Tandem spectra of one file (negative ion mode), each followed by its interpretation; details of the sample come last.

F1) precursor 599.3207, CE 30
61.9883; 287
68.0022; 328
78.9589; 1781 = O3P-
96.9693; 829 = H2O4P-
121.1572; 321
152.9958; 5625 = C3H6O5P-
238.3025; 323
241.0117; 2822 = C6H10O8P-
283.2642; 7051 = C18H35O2-
283.2953; 477
284.2685; 582
315.0487; 1488 = C9H16O10P-
419.2609; 442
515.3026; 431
577.5394; 367
599.3200; 10000 = C27H52O12P- precursor
ID: [M-H]- of LPI 18:0, C27H53O12P (rule-based lipid annotation). RT = 12.3 min

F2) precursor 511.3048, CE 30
68.0958; 410
68.0997; 950
78.9589; 602 = O3P-
96.9599; 274
152.9957; 2151 = C3H6O5P-
224.0700; 273
227.0323; 495 = C6H12O7P-
227.2017; 3638 = C14H27O2-
283.2642; 10000 = C18H35O2-
284.2679; 793
443.8282; 203
452.2782; 2070
511.3071; 6064 = C24H48O9P- precursor
ID: [M-H]- of LPG 18:0, C24H49O9P (rule-based lipid annotation). RT = 12.7 min

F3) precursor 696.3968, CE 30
61.9884; 10000
68.0494; 1194
75.0086; 1003 = C2H3O3-
85.0292; 989 = C4H5O2-
113.0245; 982 = C5H5O3-
121.0296; 950 = C7H5O2-
134.8910; 188
311.9401; 203
513.5787; 232
594.1338; 244
633.4010; 9888
634.3993; 1547
696.3965; 492 = C36H58NO12- precursor
ID: Precursor ion composition C36H58NO12-; no structure assigned. RT = 12.4 min

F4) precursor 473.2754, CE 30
57.0344; 226 = C3H5O-
59.0138; 415 = C2H3O2-
64.9023; 208
71.0139; 1088 = C3H3O2-
72.9931; 304 = C2HO3-
75.0088; 1913 = C2H3O3-
85.0294; 1890 = C4H5O2-
87.0086; 638 = C3H3O3-
89.0242; 262 = C3H5O3-
99.0087; 384 = C4H3O3-
113.0243; 1958 = C5H5O3-
157.0148; 297 = C6H5O5-
183.1394; 260 = C11H19O2-
279.2325; 441 = C18H31O2-
282.1335; 219
297.2433; 1482 = C18H33O3-
455.2690; 249
473.2759; 10000 = C24H41O9- precursor
ID: C24H41O9-; most likely C24H42O9 as [M-H]-. No structure assigned. RT = 12.4 min

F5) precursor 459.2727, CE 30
51.0321; 635
391.2850; 8496 = C24H39O4- loss of CHNaO2
392.2887; 875
409.2965; 507
459.2725; 10000 = C25H40NaO6- precursor
ID: Composition C25H40NaO6-; not identified further. This ion alone may not settle the call. RT = 12.3 min

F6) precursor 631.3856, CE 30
59.0138; 245 = C2H3O2-
71.0137; 418 = C3H3O2-
75.0086; 1381 = C2H3O3-
80.9542; 235
85.0294; 1766 = C4H5O2-
87.0086; 280 = C3H3O3-
99.0088; 423 = C4H3O3-
113.0244; 1150 = C5H5O3-
188.9866; 220
285.2319; 223
438.5341; 258
474.4931; 220
515.6133; 257
550.3992; 252
631.3848; 10000 = C36H55O9- precursor
ID: Tentative: Calenduloside E (C36H56O9, [M-H]-), CC1(C)CCC2(C(=O)O)CCC3(C)C(=CCC4C5(C)CCC(OC6OC(C(=O)O)C(O)C(O)C6O)C(C)(C)C5CCC43C)C2C1, or a close isomer. (Lipids and lipid-like molecules > Prenol lipids). RT = 12.6 min

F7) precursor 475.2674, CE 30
68.0004; 329
343.2646; 333
363.2909; 345
407.2800; 10000 = C24H39O5- loss of CHNaO2
408.2836; 990
429.2629; 376
475.2675; 9844 = C25H40NaO7- precursor
ID: Composition C25H40NaO7-; not identified further. This ion alone may not settle the call. RT = 12.3 min

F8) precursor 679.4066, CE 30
59.0133; 2003 = C2H3O2-
71.0139; 1282 = C3H3O2-
85.0295; 553 = C4H5O2-
89.0245; 945 = C3H5O3-
101.0243; 1588 = C4H5O3-
113.0243; 3547 = C5H5O3-
119.0349; 1940 = C4H7O4-
143.0346; 578 = C6H7O4-
161.0456; 2776 = C6H9O5-
207.0507; 623 = C7H11O7-
471.3479; 10000 = C30H47O4-
472.3516; 1398
485.3636; 1370 = C31H49O4-
513.3587; 1519 = C32H49O5-
543.3683; 371
573.3775; 416
633.4023; 856 = C36H57O9- loss of CH2O2
679.4060; 5342 = C37H59O11- precursor
ID: Composition C37H59O11-; not identified further. Likely class: Prenol lipids. RT = 12.7 min

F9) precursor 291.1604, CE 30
79.8699; 92
115.9207; 121
122.0372; 3413 = C7H6O2-•
135.0453; 1105 = C8H7O2-
136.0526; 273
137.0610; 112
137.0961; 136
148.0532; 325
149.0610; 151 = C9H9O2-
151.8820; 101
246.1625; 138
247.1702; 2886 = C16H23O2- loss of CO2
248.1740; 152
273.1481; 165
291.1602; 10000 = C17H23O4- precursor
ID: C17H23O4-; most likely C17H24O4 as [M-H]-. No structure assigned. RT = 12.1 min.
Candidates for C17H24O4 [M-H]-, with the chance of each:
  Cc1cc(O)cc2c1OC(C)(CCCC(C)C(=O)O)CC2 (0.49)
  CCC(CC1(C)CCc2cc(O)c(C)c(C)c2O1)C(=O)O (0.04)
  none of these (0.47)

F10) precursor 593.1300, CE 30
65.9063; 144
121.0294; 10000 = C7H5O2-
122.0328; 289
165.0193; 590 = C8H5O4-
181.0662; 161
197.0610; 134
209.0455; 4294 = C10H9O5-
210.0490; 193
225.0561; 168
313.0721; 285
417.0974; 364
505.1148; 135
549.1042; 291
593.1302; 2788 = C30H25O13- precursor
ID: C30H25O13-; most likely C30H26O13 as [M-H]-. No structure assigned. RT = 12.4 min.
Candidates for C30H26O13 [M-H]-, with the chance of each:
  O=C(O)c1ccc(C(=O)OCCOC(=O)c2ccc(C(=O)OCCOC(=O)c3ccc(C(=O)OCCO)cc3)cc2)cc1 (0.29)
  none of these (0.71)

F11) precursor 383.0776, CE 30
68.0796; 319
121.0293; 10000 = C7H5O2-
122.0324; 201
145.0292; 128
147.0449; 227
149.0246; 219
181.0660; 493 = C13H9O-
191.0350; 1401 = C10H7O4-
217.0509; 137
225.0556; 1164 = C14H9O3-
251.0712; 595 = C16H11O3-
295.0605; 1127 = C17H11O5- loss of C3H4O3
311.0923; 1565 = C18H15O5- loss of C2O3
312.0941; 109
313.0714; 1840 = C17H13O6- loss of C3H2O2
339.0872; 1538 = C19H15O6- loss of CO2
340.0928; 105
383.0770; 9961 = C20H15O8- precursor
ID: C20H15O8-; most likely C20H16O8 as [M-H]-. No structure assigned. RT = 12.7 min.
Candidates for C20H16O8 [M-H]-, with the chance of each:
  O=C1OCCOC(=O)c2ccc(cc2)C(=O)OCCOC(=O)c2ccc1cc2 (0.34)
  O=C1OCCOC(=O)c2ccccc2C(=O)OCCOC(=O)c2ccccc21 (0.15)
  O=C1OCCOC(=O)c2cccc(c2)C(=O)OCCOC(=O)c2cccc1c2 (0.09)
  none of these (0.42)

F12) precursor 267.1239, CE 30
68.0409; 501
107.0500; 117
163.1126; 119
177.1288; 147
179.1440; 3315 = C12H19O- loss of C2O4
180.1470; 120
223.1340; 10000 = C13H19O3- loss of CO2
224.1378; 423
249.1135; 109
267.1236; 4397 = C14H19O5- precursor
ID: C14H19O5-; most likely C14H20O5 as [M-H]-. No structure assigned. RT = 12.4 min.
Candidates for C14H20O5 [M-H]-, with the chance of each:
  CCCCCc1oc(CCC(=O)O)c(C(=O)O)c1C (0.45)
  2-(2-carboxyethyl)-4,5-dipropylfuran-3-carboxylic acid, CCCc1oc(CCC(=O)O)c(C(=O)O)c1CCC (0.04)
  none of these (0.51)

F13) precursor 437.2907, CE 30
67.9884; 547
152.9954; 181
255.2327; 192
391.2850; 10000 = C24H39O4- loss of CH2O2
392.2889; 928
437.2896; 382 = C25H41O6- precursor
ID: Composition C25H41O6-; not identified further. Likely class: Steroids and steroid derivatives. RT = 12.2 min

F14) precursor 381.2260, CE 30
99.0814; 928 = C6H11O-
127.0764; 294
129.0920; 4512 = C7H13O2-
183.1388; 3601 = C11H19O2-
195.1391; 369
223.1316; 869 = C11H20NaO3-
267.1206; 437 = C12H20NaO5-
277.2170; 233
278.1123; 253
295.2274; 779 = C18H31O3- loss of CH3NaO3
299.1979; 223
313.2384; 10000 = C18H33O4- loss of CHNaO2
314.2417; 569
317.2094; 637 = C18H30NaO3- loss of CH2O2 + H2O
335.2202; 6426 = C18H32NaO4- loss of CH2O2
336.2224; 270
379.2096; 265
381.2254; 3403 = C19H34NaO6- precursor
ID: Composition C19H34NaO6-; not identified further. Likely class: Fatty Acyls. This ion alone may not settle the call. RT = 12.7 min

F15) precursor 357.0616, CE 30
128.1300; 117
129.8432; 104
178.9998; 116
227.0357; 175
243.0294; 132
255.0297; 240
271.0246; 1305
283.0247; 705
299.0194; 1321
313.0357; 264
316.9950; 120
326.9835; 139
327.0144; 6895
328.0185; 388
341.0287; 295
342.0379; 9707 = C17H10O8-•
343.0406; 600
357.0615; 10000 = C18H13O8- precursor
ID: Composition C18H13O8-; not identified further. RT = 12.4 min

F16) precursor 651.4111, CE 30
59.0138; 1364 = C2H3O2-
71.0138; 636 = C3H3O2-
73.0294; 166
78.9589; 266
85.0293; 492 = C4H5O2-
93.0175; 186
96.9697; 437
101.0240; 1046 = C4H5O3-
131.0348; 3037 = C5H7O4-
202.7590; 224
224.0234; 177
473.3656; 459
517.3539; 267
605.2604; 329
605.4059; 10000 = C35H57O8- loss of CH2O2
606.4075; 2035
651.4114; 8921 = C36H59O10- precursor
ID: Composition C36H59O10-; not identified further. Likely class: Prenol lipids. RT = 12.1 min

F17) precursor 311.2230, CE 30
57.0346; 206 = C3H5O-
59.0137; 71
68.0808; 87
85.0295; 95
87.0451; 1011 = C4H7O2-
125.0971; 105
127.1127; 184 = C8H15O-
155.1077; 96
171.1027; 221 = C9H15O3-
201.1133; 2113 = C10H17O4-
202.1165; 92
223.1704; 2988 = C14H23O2- loss of C4H8O2
224.1739; 168
235.1705; 277 = C15H23O2- loss of C3H8O2
253.1804; 99
275.2019; 522 = C18H27O2- loss of 2 H2O
293.2123; 630 = C18H29O3- loss of H2O
311.2228; 10000 = C18H31O4- precursor
ID: Composition C18H31O4-; not identified further. Likely class: Fatty Acyls. RT = 12.5 min

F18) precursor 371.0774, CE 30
121.0293; 10000 = C7H5O2-
122.0328; 171
179.0348; 1313 = C9H7O4-
225.0552; 117
353.0371; 217
371.0770; 3926 = C19H15O8- precursor
ID: C19H15O8-; most likely C19H16O8 as [M-H]-. No structure assigned. RT = 12.3 min

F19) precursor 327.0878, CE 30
96.9598; 111
102.9484; 555
121.0294; 10000 = C7H5O2-
122.0325; 163
135.0452; 777 = C8H7O2-
146.9387; 792
190.9291; 605
327.0876; 3691 = C18H15O6- precursor
ID: Composition C18H15O6-; not identified further. RT = 12.5 min.
Candidates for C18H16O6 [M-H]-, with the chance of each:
  4-[[3-(4-formylphenoxy)-1,4-dioxan-2-yl]oxy]benzaldehyde, O=Cc1ccc(OC2OCCOC2Oc2ccc(C=O)cc2)cc1 (0.07)
  COC(=O)c1ccc(COC(=O)c2ccc(C(=O)OC)cc2)cc1 (0.05)
  (5-benzoyloxy-1,4-dioxan-2-yl) benzoate, O=C(OC1COC(OC(=O)c2ccccc2)CO1)c1ccccc1 (0.04)
  [(3R,4R,5R)-4-benzoyloxy-5-hydroxyoxolan-3-yl] benzoate, O=C(OC1COC(O)C1OC(=O)c1ccccc1)c1ccccc1 (0.04)
  none of these (0.80)

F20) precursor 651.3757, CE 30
59.0137; 827 = C2H3O2-
71.0137; 770 = C3H3O2-
75.0086; 1116 = C2H3O3-
78.9589; 1432
85.0294; 1724 = C4H5O2-
95.0136; 963 = C5H3O2-
99.0086; 984 = C4H3O3-
100.1327; 480
113.0243; 4192 = C5H5O3-
117.0182; 573
163.0759; 2207 = C10H11O2-
175.0248; 1460 = C6H7O6-
323.9615; 437
365.6866; 501
458.8984; 531
462.7073; 511
475.3435; 5156 = C29H47O5-
651.3755; 10000 = C35H55O11- precursor
ID: Composition C35H55O11-; not identified further. RT = 12.7 min

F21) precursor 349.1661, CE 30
79.9572; 656
166.0267; 1194 = C8H6O4-•
167.0348; 7661 = C8H7O4-
180.0424; 3823 = C9H8O4-•
181.0506; 2352 = C9H9O4-
182.0582; 1837 = C9H10O4-•
219.0664; 930 = C12H11O4-
220.0739; 581
241.1238; 1315 = C16H17O2-
257.1175; 701 = C16H17O3- loss of C3H8O3
258.1264; 1273 = C16H18O3-•
273.1501; 2124 = C17H21O3- loss of C2H4O3
275.1292; 5405 = C16H19O4- loss of C3H6O2
290.1519; 6704 = C17H22O4-•
305.1760; 8389 = C18H25O4- loss of CO2
334.1419; 2249 = C18H22O6-•
340.3014; 526
349.1640; 10000 = C19H25O6- precursor
ID: Composition C19H25O6-; not identified further. Likely class: Prenol lipids. RT = 12.7 min

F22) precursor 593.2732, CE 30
61.9884; 249
65.9184; 214
65.9223; 542
75.0087; 153
78.9590; 2617 = O3P-
83.9068; 135
96.9697; 587 = H2O4P-
121.0295; 384 = C7H5O2-
152.9958; 4814 = C3H6O5P-
209.0456; 131
223.0014; 200
241.0119; 3411 = C6H10O8P-
277.2173; 5781 = C18H29O2-
278.2218; 375
315.0489; 1166 = C9H16O10P-
413.2118; 418
445.7952; 131
593.2735; 10000 = C27H46O12P- precursor
ID: Level 3: LPI 18:3 | C27H47O12P | [M-H]-. Double-bond position and branching are not determined. RT = 12.7 min

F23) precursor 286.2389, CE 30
70.0295; 57 = C3H4NO-
74.0608; 149 = C3H8NO-
240.2339; 300 = C15H30NO- loss of CH2O2
242.2127; 144 = C14H28NO2- loss of C2H4O
268.2271; 97 = C16H30NO2- loss of H2O
286.2388; 10000 = C16H32NO3- precursor
ID: Composition C16H32NO3-; not identified further. Likely class: Carboxylic acids and derivatives. RT = 12.1 min

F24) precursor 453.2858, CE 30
96.9600; 571
343.2650; 134
363.2910; 141
407.2798; 10000 = C24H39O5- loss of CH2O2
408.2833; 1015
ID: Composition C25H41O7-; not identified further. Likely class: Steroids and steroid derivatives. RT = 12.3 min

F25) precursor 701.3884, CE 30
57.0345; 206
59.0140; 278
61.9884; 3865
67.9206; 1019
67.9246; 469
75.0087; 2035 = C2H3O3-
77.9354; 543
85.0295; 2036 = C4H5O2-
113.0245; 1995 = C5H5O3-
116.0114; 270
132.0736; 190
228.9063; 210
318.9729; 283
424.9727; 228
633.2944; 361
633.4004; 7266 = C36H57O9- loss of CHNaO2
634.4015; 1365
701.3889; 10000 = C37H58NaO11- precursor
ID: Composition C37H58NaO11-; not identified further. This ion alone may not settle the call. RT = 12.4 min

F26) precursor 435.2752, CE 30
131.0825; 477
173.1042; 235
389.2696; 10000 = C24H37O4- loss of CH2O2
390.2728; 850
393.3122; 165
407.2818; 300
435.2765; 299 = C25H39O6- precursor
ID: Composition C25H39O6-; not identified further. Likely class: Steroids and steroid derivatives. RT = 12.6 min

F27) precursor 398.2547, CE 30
61.9883; 4167
84.0090; 10000 = C3H2NO2-
129.0919; 170
183.1396; 208
313.2383; 1360 = C18H33O4- loss of C3H3NO2
ID: The ion is best explained as C21H36NO6-. RT = 12.7 min

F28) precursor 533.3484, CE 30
96.9593; 153
118.9781; 100
193.1102; 102
365.2932; 107
397.2716; 101
487.3426; 10000 = C30H47O5- loss of CH2O2
488.3457; 1262
ID: Composition C31H49O7-; not identified further. Likely class: Prenol lipids. RT = 12.4 min

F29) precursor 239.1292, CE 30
68.0018; 215
101.0607; 608 = C5H9O2-
109.0656; 281
111.0813; 302
139.0400; 302
154.0634; 3059 = C8H10O3-•
167.1440; 958 = C11H19O- loss of C2O3
179.1077; 306
182.0583; 324
195.1388; 10000 = C12H19O2- loss of CO2
196.1421; 487
239.1288; 886 = C13H19O4- precursor
ID: C13H19O4-; most likely C13H20O4 as [M-H]-. No structure assigned. RT = 12.7 min.
Candidates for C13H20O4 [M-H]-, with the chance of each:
  CC(C)CC(=O)C1=C(O)C(CC(C)C)OC1=O (0.07)
  CC(C)(C)C(=O)C1(O)OC(=O)C=C1C(C)(C)C (in silico) (0.07)
  none of these (0.86)

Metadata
Mass spectrometer: Thermo Scientific Q Exactive Plus
